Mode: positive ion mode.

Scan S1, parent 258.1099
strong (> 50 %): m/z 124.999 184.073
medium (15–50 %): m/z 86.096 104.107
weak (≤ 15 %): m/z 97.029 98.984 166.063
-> [M+H]+ of Glycero-3-phosphocholine (C8H20NO6P); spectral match. C[N+](C)(C)CCOP(=O)([O-])OCC(O)CO A positional isomer or stereoisomer could give the same spectrum. Belongs to Lipids and lipid-like molecules > Glycerophospholipids. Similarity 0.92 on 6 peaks. Observed at 0.3 min.
Annotated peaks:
- 86.096 C5H12N+
- 98.984 H4O4P+
- 104.107 C5H14NO+ choline
- 124.999 C2H6O4P+
- 166.063 C5H13NO3P+ (C3H8O3 lost)

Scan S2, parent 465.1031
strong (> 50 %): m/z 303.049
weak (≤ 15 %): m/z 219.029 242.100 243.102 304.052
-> Ion formula C21H21O12+; adduct and structure open. (p = 1.00). Observed at 0.6 min.
Annotated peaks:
- 219.029 C11H7O5+
- 243.102 C15H15O3+
- 303.049 C15H11O7+

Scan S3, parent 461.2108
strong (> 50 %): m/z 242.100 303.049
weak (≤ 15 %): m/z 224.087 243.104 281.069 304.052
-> Ion formula C18H34N2NaO10+; adduct and structure open. (p = 0.97). Observed at 0.6 min.
Annotated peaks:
- 242.100 C9H17NNaO5+

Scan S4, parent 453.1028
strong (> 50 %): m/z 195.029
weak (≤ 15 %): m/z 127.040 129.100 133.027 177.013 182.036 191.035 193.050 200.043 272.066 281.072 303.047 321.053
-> Ion formula C20H21O12+; adduct and structure open. (p = 0.90). Observed at 0.6 min.
Annotated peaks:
- 127.040 C6H7O3+
- 193.050 C10H9O4+
- 195.029 C9H7O5+

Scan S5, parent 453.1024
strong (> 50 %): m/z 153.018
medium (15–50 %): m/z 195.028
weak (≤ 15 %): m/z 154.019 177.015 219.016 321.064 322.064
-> C20H21O12+; most likely C20H20O12 as [M+H]+. No structure assigned. (p = 0.98). Observed at 1.9 min.
Annotated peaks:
- 153.018 C7H5O4+
- 195.028 C9H7O5+
Ranked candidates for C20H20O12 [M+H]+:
- O=C1c2c(O)cc(O)cc2OC(c2cc(O)c(O)c(O)c2)C1OC1OC(CO)C(O)C1O (in silico) (0.10)
- O=C1c2c(O)cc(O)cc2OC(c2cc(O)c(O)c(O)c2)C1OC1OCC(O)C(O)C1O (0.09)
- O=C1c2c(O)cc(OC3OCC(O)C(O)C3O)cc2OC(c2cc(O)c(O)c(O)c2)C1O (in silico) (0.07)
- something else (0.74)

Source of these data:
Source given for the study: food metagenome
Acquired on: maXis
Sample: food source: complex; material: low-fat blueberry yogurt; extract: ethanol-water (19:1); method: C18 reverse phase, positive ESI, maXis Impact HD
Dataset: GFOP - Food - Italy - Italy plate2
Tags: food, Italy
